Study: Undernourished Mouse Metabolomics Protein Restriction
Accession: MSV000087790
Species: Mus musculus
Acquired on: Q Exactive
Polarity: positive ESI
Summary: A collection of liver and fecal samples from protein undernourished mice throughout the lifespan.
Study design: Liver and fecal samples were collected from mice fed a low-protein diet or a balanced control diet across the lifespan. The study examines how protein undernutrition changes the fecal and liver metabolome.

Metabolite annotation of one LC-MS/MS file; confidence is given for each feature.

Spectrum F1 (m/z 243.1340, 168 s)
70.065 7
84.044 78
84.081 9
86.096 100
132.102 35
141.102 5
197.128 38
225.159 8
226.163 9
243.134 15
Composition C11H19N2O4+; not identified further. (p = 1.00).
Peaks: 70.065 C4H8N+ | 84.044 C4H6NO+ | 84.081 C5H10N+ | 86.096 C5H12N+ | 132.102 C6H14NO2+ | 141.102 C7H13N2O+ | 197.128 C10H17N2O2+ (loss of CH2O2) | 243.134 C11H19N2O4+ (precursor)

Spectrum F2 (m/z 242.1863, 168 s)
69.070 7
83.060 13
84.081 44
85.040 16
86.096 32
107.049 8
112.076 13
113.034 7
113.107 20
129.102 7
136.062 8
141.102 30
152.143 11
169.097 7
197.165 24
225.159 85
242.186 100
Likely formula C12H23N3O2 ([M+H]+, ion C12H24N3O2+). (p = 0.73).
Peaks: 69.070 C5H9+ | 83.060 C4H7N2+ | 84.081 C5H10N+ | 85.040 C3H5N2O+ | 86.096 C5H12N+ | 107.049 C7H7O+ | 112.076 C6H10NO+ | 113.034 C4H5N2O2+ | 113.107 C6H13N2+ | 129.102 C6H13N2O+ | 141.102 C7H13N2O+ | 152.143 C10H18N+ (loss of C2H6N2O2) | 169.097 C8H13N2O2+ (loss of C4H11N) | 197.165 C11H21N2O+ (loss of CH3NO) | 225.159 C12H21N2O2+ (loss of NH3) | 242.186 C12H24N3O2+ (precursor)
Chance of each structure for C12H23N3O2 [M+H]+: 3-(4-aminobutyl)-6-(2-methylpropyl)piperazine-2,5-dione, CC(C)CC1NC(=O)C(CCCCN)NC1=O 0.40 | 3-(4-aminobutyl)-6-[(2S)-butan-2-yl]piperazine-2,5-dione, CCC(C)C1NC(=O)C(CCCCN)NC1=O (in silico) 0.10 | not listed 0.50

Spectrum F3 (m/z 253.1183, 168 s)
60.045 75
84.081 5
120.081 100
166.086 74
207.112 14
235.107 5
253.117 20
Formula C12H16N2O4, ion [M+H]+. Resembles Ser-phe (C(c1ccccc1)C(NC(=O)C(N)CO)C(=O)O) but not peak for peak; possibly an isomer.
Peaks: 60.045 C2H6NO+ | 84.081 C5H10N+ | 120.081 C8H10N+ | 166.086 C9H12NO2+ (loss of C3H5NO2) | 207.112 C11H15N2O2+ (loss of CH2O2) | 235.107 C12H15N2O3+ (loss of H2O) | 253.117 C12H17N2O4+ (precursor)

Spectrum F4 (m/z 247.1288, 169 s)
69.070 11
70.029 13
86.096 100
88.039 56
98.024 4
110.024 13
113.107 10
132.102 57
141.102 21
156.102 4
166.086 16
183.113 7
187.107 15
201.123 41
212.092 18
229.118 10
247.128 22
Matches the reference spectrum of aspartylleucine. Formula C10H18N2O5, ion [M+H]+, structure C(C(C)C)C(NC(=O)C(N)CC(=O)O)C(=O)O. Regioisomers cannot be ruled out by MS2.
Peaks: 69.070 C5H9+ | 70.029 C3H4NO+ | 86.096 C5H12N+ | 88.039 C3H6NO2+ | 98.024 C4H4NO2+ | 110.024 C5H4NO2+ | 113.107 C6H13N2+ | 132.102 C6H14NO2+ | 141.102 C7H13N2O+ | 156.102 C8H14NO2+ (loss of C2H5NO3) | 166.086 C9H12NO2+ (loss of CH7NO3) | 183.113 C9H15N2O2+ (loss of CH2O2 + H2O) | 187.107 C8H15N2O3+ (loss of C2H4O2) | 201.123 C9H17N2O3+ (loss of CH2O2) | 212.092 C10H14NO4+ (loss of H2O + NH3) | 229.118 C10H17N2O4+ (loss of H2O) | 247.128 C10H19N2O5+ (precursor)

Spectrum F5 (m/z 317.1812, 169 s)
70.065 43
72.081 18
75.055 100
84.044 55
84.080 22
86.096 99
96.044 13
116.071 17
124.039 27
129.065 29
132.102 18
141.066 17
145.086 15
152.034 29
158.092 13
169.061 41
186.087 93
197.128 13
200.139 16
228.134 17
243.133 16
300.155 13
Likely formula C13H24N4O5 ([M+H]+, ion C13H25N4O5+). Class: Carboxylic acids and derivatives. (p = 0.99).
Peaks: 70.065 C4H8N+ | 72.081 C4H10N+ | 75.055 C2H7N2O+ | 84.044 C4H6NO+ | 84.080 C5H10N+ | 86.096 C5H12N+ | 96.044 C5H6NO+ | 116.071 C5H10NO2+ | 124.039 C6H6NO2+ | 129.065 C5H9N2O2+ | 132.102 C6H14NO2+ | 141.066 C6H9N2O2+ | 145.086 C7H13O3+ | 152.034 C7H6NO3+ | 158.092 C6H12N3O2+ | 169.061 C7H9N2O3+ | 186.087 C7H12N3O3+ | 197.128 C10H17N2O2+ | 200.139 C9H18N3O2+ | 228.134 C10H18N3O3+ (loss of C3H7NO2) | 243.133 C11H19N2O4+ (loss of C2H6N2O) | 300.155 C13H22N3O5+ (loss of NH3)
Chance of each structure for C13H24N4O5 [M+H]+: Gly-Gln-Ile, CCC(C)C(NC(=O)C(CCC(N)=O)NC(=O)CN)C(=O)O 0.31 | Gly-Gln-Leu, CC(C)CC(NC(=O)C(CCC(N)=O)NC(=O)CN)C(=O)O 0.05 | not listed 0.64

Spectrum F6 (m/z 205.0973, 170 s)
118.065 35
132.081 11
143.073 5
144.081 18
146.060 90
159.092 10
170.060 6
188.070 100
Putatively Tryptophan (C11H12N2O2, [M+H]+): NC(Cc1c[nH]c2ccccc12)C(=O)O.
Peaks: 118.065 C8H8N+ (loss of C3H5NO2) | 132.081 C9H10N+ (loss of C2H3NO2) | 144.081 C10H10N+ (loss of CH3NO2) | 146.060 C9H8NO+ (loss of C2H5NO) | 159.092 C10H11N2+ tryptophan immonium | 170.060 C11H8NO+ (loss of H2O + NH3) | 188.070 C11H10NO2+ (loss of NH3)

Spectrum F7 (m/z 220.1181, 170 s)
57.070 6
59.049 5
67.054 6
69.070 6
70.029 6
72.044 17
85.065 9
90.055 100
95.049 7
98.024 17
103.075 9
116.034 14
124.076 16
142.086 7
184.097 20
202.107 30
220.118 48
[M+H]+ of pantothenic acid (C9H17NO5); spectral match. CC(C)(CO)C(O)C(=O)NCCC(=O)O.
Peaks: 57.070 C4H9+ | 59.049 C3H7O+ | 67.054 C5H7+ | 69.070 C5H9+ | 70.029 C3H4NO+ | 72.044 C3H6NO+ | 85.065 C5H9O+ | 90.055 C3H8NO2+ | 95.049 C6H7O+ | 98.024 C4H4NO2+ | 103.075 C5H11O2+ | 116.034 C4H6NO3+ | 124.076 C7H10NO+ (loss of C2H8O4) | 142.086 C7H12NO2+ (loss of C2H6O3) | 184.097 C9H14NO3+ (loss of 2 H2O) | 202.107 C9H16NO4+ (loss of H2O) | 220.118 C9H18NO5+ (precursor)

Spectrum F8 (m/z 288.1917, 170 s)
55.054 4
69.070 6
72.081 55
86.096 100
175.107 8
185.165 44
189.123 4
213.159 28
Likely formula C13H25N3O4 ([M+H]+, ion C13H26N3O4+). Class: Polypeptides. (p = 1.00).
Peaks: 55.054 C4H7+ | 69.070 C5H9+ | 72.081 C4H10N+ | 86.096 C5H12N+ | 175.107 C7H15N2O3+ | 185.165 C10H21N2O+ | 189.123 C8H17N2O3+ (loss of C5H9NO) | 213.159 C11H21N2O2+ (loss of C2H5NO2)
Chance of each structure for C13H25N3O4 [M+H]+: Ile-Val-Gly, CCC(C)C(N)C(=O)NC(C(=O)NCC(=O)O)C(C)C 0.43 | Val-Ile-Gly, CCC(C)C(NC(=O)C(N)C(C)C)C(=O)NCC(=O)O 0.04 | not listed 0.53

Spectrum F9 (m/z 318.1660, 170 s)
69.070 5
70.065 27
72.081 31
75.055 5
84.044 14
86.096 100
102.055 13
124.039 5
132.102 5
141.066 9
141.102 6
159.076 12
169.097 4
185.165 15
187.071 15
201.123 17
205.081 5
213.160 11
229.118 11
Likely formula C13H23N3O6 ([M+H]+, ion C13H24N3O6+). (p = 0.99).
Peaks: 69.070 C5H9+ | 70.065 C4H8N+ | 72.081 C4H10N+ | 75.055 C2H7N2O+ | 84.044 C4H6NO+ | 86.096 C5H12N+ | 102.055 C4H8NO2+ | 124.039 C6H6NO2+ | 132.102 C6H14NO2+ | 141.066 C6H9N2O2+ | 141.102 C7H13N2O+ | 159.076 C6H11N2O3+ | 169.097 C8H13N2O2+ | 185.165 C10H21N2O+ | 187.071 C7H11N2O4+ | 201.123 C9H17N2O3+ | 205.081 C7H13N2O5+ | 213.160 C11H21N2O2+ | 229.118 C10H17N2O4+ (loss of C3H7NO2)

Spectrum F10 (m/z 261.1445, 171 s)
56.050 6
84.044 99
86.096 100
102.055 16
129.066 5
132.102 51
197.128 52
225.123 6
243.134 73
Likely formula C11H20N2O5 ([M+H]+, ion C11H21N2O5+). (p = 0.98).
Peaks: 56.050 C3H6N+ | 84.044 C4H6NO+ | 86.096 C5H12N+ | 102.055 C4H8NO2+ | 129.066 C5H9N2O2+ | 132.102 C6H14NO2+ | 197.128 C10H17N2O2+ (loss of CH2O2 + H2O) | 225.123 C11H17N2O3+ (loss of 2 H2O) | 243.134 C11H19N2O4+ (loss of H2O)
Chance of each structure for C11H20N2O5 [M+H]+: glutamylisoleucine, CCC(C)C(NC(=O)C(N)CCC(=O)O)C(=O)O 0.43 | Glu-Leu, CC(C)CC(NC(=O)C(N)CCC(=O)O)C(=O)O 0.03 | gamma-Glu-Ile, CCC(C)C(NC(=O)CCC(N)C(=O)O)C(=O)O 0.03 | not listed 0.51

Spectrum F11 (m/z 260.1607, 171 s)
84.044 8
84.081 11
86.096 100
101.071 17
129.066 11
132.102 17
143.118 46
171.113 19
Likely formula C11H21N3O4 ([M+H]+, ion C11H22N3O4+). (p = 0.98).
Peaks: 84.044 C4H6NO+ | 84.081 C5H10N+ | 86.096 C5H12N+ | 101.071 C4H9N2O+ | 129.066 C5H9N2O2+ | 132.102 C6H14NO2+ | 143.118 C7H15N2O+ | 171.113 C8H15N2O2+ (loss of C3H7NO2)
Chance of each structure for C11H21N3O4 [M+H]+: Gln-Ile, CCC(C)C(NC(=O)C(N)CCC(N)=O)C(=O)O 0.13 | Gln-Leu, CC(C)CC(NC(=O)C(N)CCC(N)=O)C(=O)O 0.04 | not listed 0.83

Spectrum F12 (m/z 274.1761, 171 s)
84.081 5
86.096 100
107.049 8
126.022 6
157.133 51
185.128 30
Likely formula C12H23N3O4 ([M+H]+, ion C12H24N3O4+). (p = 0.97).
Peaks: 84.081 C5H10N+ | 86.096 C5H12N+ | 107.049 C7H7O+ | 157.133 C8H17N2O+ | 185.128 C9H17N2O2+ (loss of C3H7NO2)
Chance of each structure for C12H23N3O4 [M+H]+: Ile-Ala-Ala, CCC(C)C(N)C(=O)NC(C)C(=O)NC(C)C(=O)O 0.15 | Leu-Ala-Ala, CC(C)CC(N)C(=O)NC(C)C(=O)NC(C)C(=O)O 0.11 | not listed 0.74

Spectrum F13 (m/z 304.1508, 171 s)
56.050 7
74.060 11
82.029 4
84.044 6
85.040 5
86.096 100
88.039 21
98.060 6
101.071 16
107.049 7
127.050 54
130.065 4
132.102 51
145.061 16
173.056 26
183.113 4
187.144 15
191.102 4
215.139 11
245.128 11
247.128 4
Likely formula C12H21N3O6 ([M+H]+, ion C12H22N3O6+). (p = 1.00).
Peaks: 56.050 C3H6N+ | 74.060 C3H8NO+ | 82.029 C4H4NO+ | 84.044 C4H6NO+ | 85.040 C3H5N2O+ | 86.096 C5H12N+ | 88.039 C3H6NO2+ | 98.060 C5H8NO+ | 101.071 C4H9N2O+ | 107.049 C7H7O+ | 127.050 C5H7N2O2+ | 130.065 C9H8N+ | 132.102 C6H14NO2+ | 145.061 C5H9N2O3+ | 173.056 C6H9N2O4+ | 183.113 C9H15N2O2+ | 187.144 C9H19N2O2+ | 191.102 C7H15N2O4+ | 215.139 C10H19N2O3+ (loss of C2H3NO3) | 247.128 C10H19N2O5+ (loss of C2H3NO)
Chance of each structure for C12H21N3O6 [M+H]+: Gly-Asp-Leu, CC(C)CC(NC(=O)C(CC(=O)O)NC(=O)CN)C(=O)O 0.11 | Gly-Asp-Ile, CCC(C)C(NC(=O)C(CC(=O)O)NC(=O)CN)C(=O)O 0.11 | not listed 0.78

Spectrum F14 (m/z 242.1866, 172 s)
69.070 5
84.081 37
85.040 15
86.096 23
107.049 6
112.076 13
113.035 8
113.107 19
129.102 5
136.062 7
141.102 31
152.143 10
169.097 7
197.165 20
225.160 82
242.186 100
Likely formula C12H23N3O2 ([M+H]+, ion C12H24N3O2+). (p = 0.73).
Peaks: 69.070 C5H9+ | 84.081 C5H10N+ | 85.040 C3H5N2O+ | 86.096 C5H12N+ | 107.049 C7H7O+ | 112.076 C6H10NO+ | 113.035 C4H5N2O2+ | 113.107 C6H13N2+ | 129.102 C6H13N2O+ | 141.102 C7H13N2O+ | 152.143 C10H18N+ (loss of C2H6N2O2) | 169.097 C8H13N2O2+ (loss of C4H11N) | 197.165 C11H21N2O+ (loss of CH3NO) | 225.160 C12H21N2O2+ (loss of NH3) | 242.186 C12H24N3O2+ (precursor)
Chance of each structure for C12H23N3O2 [M+H]+: 3-(4-aminobutyl)-6-(2-methylpropyl)piperazine-2,5-dione, CC(C)CC1NC(=O)C(CCCCN)NC1=O 0.40 | 3-(4-aminobutyl)-6-[(2S)-butan-2-yl]piperazine-2,5-dione, CCC(C)C1NC(=O)C(CCCCN)NC1=O (in silico) 0.10 | not listed 0.50

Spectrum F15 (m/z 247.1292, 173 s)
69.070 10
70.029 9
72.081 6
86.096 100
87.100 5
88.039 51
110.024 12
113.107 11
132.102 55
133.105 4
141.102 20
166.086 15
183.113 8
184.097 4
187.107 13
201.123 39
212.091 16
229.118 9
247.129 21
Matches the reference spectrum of aspartylleucine. Formula C10H18N2O5, ion [M+H]+, structure CC(C)CC(NC(=O)C(N)CC(=O)O)C(=O)O. No standard was run, so an isomer is possible.
Peaks: 69.070 C5H9+ | 70.029 C3H4NO+ | 72.081 C4H10N+ | 86.096 C5H12N+ | 88.039 C3H6NO2+ | 110.024 C5H4NO2+ | 113.107 C6H13N2+ | 132.102 C6H14NO2+ | 141.102 C7H13N2O+ | 166.086 C9H12NO2+ (loss of CH7NO3) | 183.113 C9H15N2O2+ (loss of CH2O2 + H2O) | 184.097 C9H14NO3+ (loss of CH5NO2) | 187.107 C8H15N2O3+ (loss of C2H4O2) | 201.123 C9H17N2O3+ (loss of CH2O2) | 212.091 C10H14NO4+ (loss of H2O + NH3) | 229.118 C10H17N2O4+ (loss of H2O) | 247.129 C10H19N2O5+ (precursor)

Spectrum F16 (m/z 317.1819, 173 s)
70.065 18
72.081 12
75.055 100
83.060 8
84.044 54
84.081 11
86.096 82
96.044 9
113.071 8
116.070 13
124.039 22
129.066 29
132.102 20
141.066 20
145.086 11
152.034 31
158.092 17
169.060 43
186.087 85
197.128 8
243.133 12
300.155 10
Likely formula C13H24N4O5 ([M+H]+, ion C13H25N4O5+). (p = 0.99).
Peaks: 70.065 C4H8N+ | 72.081 C4H10N+ | 75.055 C2H7N2O+ | 83.060 C4H7N2+ | 84.044 C4H6NO+ | 84.081 C5H10N+ | 86.096 C5H12N+ | 96.044 C5H6NO+ | 113.071 C5H9N2O+ | 116.070 C5H10NO2+ | 124.039 C6H6NO2+ | 129.066 C5H9N2O2+ | 132.102 C6H14NO2+ | 141.066 C6H9N2O2+ | 145.086 C7H13O3+ | 152.034 C7H6NO3+ | 158.092 C6H12N3O2+ | 169.060 C7H9N2O3+ | 186.087 C7H12N3O3+ | 197.128 C10H17N2O2+ | 243.133 C11H19N2O4+ (loss of C2H6N2O) | 300.155 C13H22N3O5+ (loss of NH3)
Chance of each structure for C13H24N4O5 [M+H]+: Gly-Gln-Ile, CCC(C)C(NC(=O)C(CCC(N)=O)NC(=O)CN)C(=O)O 0.31 | Gly-Gln-Leu, CC(C)CC(NC(=O)C(CCC(N)=O)NC(=O)CN)C(=O)O 0.05 | not listed 0.64

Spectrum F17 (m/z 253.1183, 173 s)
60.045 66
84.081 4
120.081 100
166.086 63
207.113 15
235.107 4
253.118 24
[M+H]+, C12H16N2O4, NC(CO)C(=O)NC(Cc1ccccc1)C(=O)O, Ser-phe [level 2].
Peaks: 60.045 C2H6NO+ | 84.081 C5H10N+ | 120.081 C8H10N+ phenylalanine immonium | 166.086 C9H12NO2+ (loss of C3H5NO2) | 207.113 C11H15N2O2+ (loss of CH2O2) | 235.107 C12H15N2O3+ (loss of H2O) | 253.118 C12H17N2O4+ (precursor)

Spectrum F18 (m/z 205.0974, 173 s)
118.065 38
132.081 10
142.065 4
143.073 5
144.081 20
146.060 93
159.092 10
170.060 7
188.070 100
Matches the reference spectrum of Tryptophan. Formula C11H12N2O2, ion [M+H]+, structure NC(Cc1c[nH]c2ccccc12)C(=O)O.
Peaks: 118.065 C8H8N+ (loss of C3H5NO2) | 132.081 C9H10N+ (loss of C2H3NO2) | 142.065 C10H8N+ (loss of CH5NO2) | 144.081 C10H10N+ (loss of CH3NO2) | 146.060 C9H8NO+ (loss of C2H5NO) | 159.092 C10H11N2+ tryptophan immonium | 170.060 C11H8NO+ (loss of H2O + NH3) | 188.070 C11H10NO2+ (loss of NH3)

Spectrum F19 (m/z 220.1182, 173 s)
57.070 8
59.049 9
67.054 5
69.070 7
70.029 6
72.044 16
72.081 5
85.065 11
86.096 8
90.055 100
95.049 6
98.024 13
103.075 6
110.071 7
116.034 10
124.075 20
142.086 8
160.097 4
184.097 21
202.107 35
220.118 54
C9H17NO5, seen as [M+H]+. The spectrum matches pantothenic acid, CC(C)(CO)C(O)C(=O)NCCC(=O)O (MSI level 2).
Peaks: 57.070 C4H9+ | 59.049 C3H7O+ | 67.054 C5H7+ | 69.070 C5H9+ | 70.029 C3H4NO+ | 72.044 C3H6NO+ | 85.065 C5H9O+ | 86.096 C5H12N+ | 90.055 C3H8NO2+ | 95.049 C6H7O+ | 98.024 C4H4NO2+ | 103.075 C5H11O2+ | 116.034 C4H6NO3+ | 124.075 C7H10NO+ (loss of C2H8O4) | 142.086 C7H12NO2+ (loss of C2H6O3) | 160.097 C7H14NO3+ (loss of C2H4O2) | 184.097 C9H14NO3+ (loss of 2 H2O) | 202.107 C9H16NO4+ (loss of H2O) | 220.118 C9H18NO5+ (precursor)

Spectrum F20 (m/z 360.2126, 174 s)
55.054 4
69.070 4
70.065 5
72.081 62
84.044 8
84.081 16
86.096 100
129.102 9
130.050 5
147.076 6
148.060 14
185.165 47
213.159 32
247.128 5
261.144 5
Likely formula C16H29N3O6 ([M+H]+, ion C16H30N3O6+). Class: Polypeptides. (p = 0.98).
Peaks: 55.054 C4H7+ | 69.070 C5H9+ | 70.065 C4H8N+ | 72.081 C4H10N+ | 84.044 C4H6NO+ | 84.081 C5H10N+ | 86.096 C5H12N+ | 129.102 C6H13N2O+ | 130.050 C5H8NO3+ | 147.076 C5H11N2O3+ | 148.060 C5H10NO4+ | 185.165 C10H21N2O+ | 213.159 C11H21N2O2+ | 247.128 C10H19N2O5+ | 261.144 C11H21N2O5+ (loss of C5H9NO)
Chance of each structure for C16H29N3O6 [M+H]+: Ile-Val-Glu, CCC(C)C(N)C(=O)NC(C(=O)NC(CCC(=O)O)C(=O)O)C(C)C 0.48 | Leu-Val-Glu, CC(C)CC(N)C(=O)NC(C(=O)NC(CCC(=O)O)C(=O)O)C(C)C 0.06 | Val-Ile-Glu, CCC(C)C(NC(=O)C(N)C(C)C)C(=O)NC(CCC(=O)O)C(=O)O 0.04 | not listed 0.42

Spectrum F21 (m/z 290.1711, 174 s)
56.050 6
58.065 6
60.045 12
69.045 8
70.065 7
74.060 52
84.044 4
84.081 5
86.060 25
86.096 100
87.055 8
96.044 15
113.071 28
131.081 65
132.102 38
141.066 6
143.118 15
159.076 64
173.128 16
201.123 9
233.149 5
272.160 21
Likely formula C12H23N3O5 ([M+H]+, ion C12H24N3O5+). (p = 0.96).
Peaks: 56.050 C3H6N+ | 58.065 C3H8N+ | 60.045 C2H6NO+ | 69.045 C3H5N2+ | 70.065 C4H8N+ | 74.060 C3H8NO+ | 84.044 C4H6NO+ | 84.081 C5H10N+ | 86.060 C4H8NO+ | 86.096 C5H12N+ | 87.055 C3H7N2O+ | 96.044 C5H6NO+ | 113.071 C5H9N2O+ | 131.081 C5H11N2O2+ | 132.102 C6H14NO2+ | 141.066 C6H9N2O2+ | 143.118 C7H15N2O+ | 159.076 C6H11N2O3+ | 173.128 C8H17N2O2+ | 201.123 C9H17N2O3+ (loss of C3H7NO2) | 233.149 C10H21N2O4+ (loss of C2H3NO) | 272.160 C12H22N3O4+ (loss of H2O)
Chance of each structure for C12H23N3O5 [M+H]+: Thr-Gly-Leu, CC(C)CC(NC(=O)CNC(=O)C(N)C(C)O)C(=O)O 0.29 | Thr-Gly-Ile, CCC(C)C(NC(=O)CNC(=O)C(N)C(C)O)C(=O)O 0.13 | not listed 0.58

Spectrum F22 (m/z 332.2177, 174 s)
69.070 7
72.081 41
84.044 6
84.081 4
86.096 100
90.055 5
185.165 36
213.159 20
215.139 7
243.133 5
Likely formula C15H29N3O5 ([M+H]+, ion C15H30N3O5+). (p = 0.97).
Peaks: 69.070 C5H9+ | 72.081 C4H10N+ | 84.044 C4H6NO+ | 84.081 C5H10N+ | 86.096 C5H12N+ | 90.055 C3H8NO2+ | 185.165 C10H21N2O+ | 213.159 C11H21N2O2+ | 215.139 C10H19N2O3+ | 243.133 C11H19N2O4+ (loss of C4H11NO)
Chance of each structure for C15H29N3O5 [M+H]+: Leu-Val-Thr, CC(C)CC(N)C(=O)NC(C(=O)NC(C(=O)O)C(C)O)C(C)C 0.12 | Ile-Val-Thr, CCC(C)C(N)C(=O)NC(C(=O)NC(C(=O)O)C(C)O)C(C)C 0.08 | not listed 0.80

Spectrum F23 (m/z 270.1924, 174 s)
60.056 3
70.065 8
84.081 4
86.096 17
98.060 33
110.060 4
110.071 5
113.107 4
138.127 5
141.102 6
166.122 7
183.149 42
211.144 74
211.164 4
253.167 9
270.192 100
Likely formula C12H23N5O2 ([M+H]+, ion C12H24N5O2+). (p = 0.99).
Peaks: 70.065 C4H8N+ | 84.081 C5H10N+ | 86.096 C5H12N+ | 98.060 C5H8NO+ | 110.060 C6H8NO+ | 110.071 C5H8N3+ | 113.107 C6H13N2+ | 138.127 C9H16N+ | 141.102 C7H13N2O+ | 166.122 C10H16NO+ | 183.149 C10H19N2O+ (loss of C2H5N3O) | 211.144 C11H19N2O2+ (loss of CH5N3) | 270.192 C12H24N5O2+ (precursor)
Chance of each structure for C12H23N5O2 [M+H]+: cyclo(L-Leu-Arg), CC(C)CC1NC(=O)C(CCCNC(=N)N)NC1=O 0.44 | CCC(C)C1NC(=O)C(CCCNC(=N)N)NC1=O (in silico) 0.07 | not listed 0.49

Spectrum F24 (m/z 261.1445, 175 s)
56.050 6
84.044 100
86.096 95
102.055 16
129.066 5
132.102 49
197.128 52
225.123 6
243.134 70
Likely formula C11H20N2O5 ([M+H]+, ion C11H21N2O5+). (p = 0.98).
Peaks: 56.050 C3H6N+ | 84.044 C4H6NO+ | 86.096 C5H12N+ | 102.055 C4H8NO2+ | 129.066 C5H9N2O2+ | 132.102 C6H14NO2+ | 197.128 C10H17N2O2+ (loss of CH2O2 + H2O) | 225.123 C11H17N2O3+ (loss of 2 H2O) | 243.134 C11H19N2O4+ (loss of H2O)
Chance of each structure for C11H20N2O5 [M+H]+: glutamylisoleucine, CCC(C)C(NC(=O)C(N)CCC(=O)O)C(=O)O 0.43 | Glu-Leu, CC(C)CC(NC(=O)C(N)CCC(=O)O)C(=O)O 0.03 | gamma-Glu-Ile, CCC(C)C(NC(=O)CCC(N)C(=O)O)C(=O)O 0.03 | not listed 0.51

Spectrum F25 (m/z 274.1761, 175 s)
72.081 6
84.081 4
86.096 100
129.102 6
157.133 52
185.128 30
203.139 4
Likely formula C12H23N3O4 ([M+H]+, ion C12H24N3O4+). (p = 0.98).
Peaks: 72.081 C4H10N+ | 84.081 C5H10N+ | 86.096 C5H12N+ | 129.102 C6H13N2O+ | 157.133 C8H17N2O+ | 185.128 C9H17N2O2+ (loss of C3H7NO2) | 203.139 C9H19N2O3+ (loss of C3H5NO)
Chance of each structure for C12H23N3O4 [M+H]+: Ile-Ala-Ala, CCC(C)C(N)C(=O)NC(C)C(=O)NC(C)C(=O)O 0.15 | Leu-Ala-Ala, CC(C)CC(N)C(=O)NC(C)C(=O)NC(C)C(=O)O 0.11 | not listed 0.74
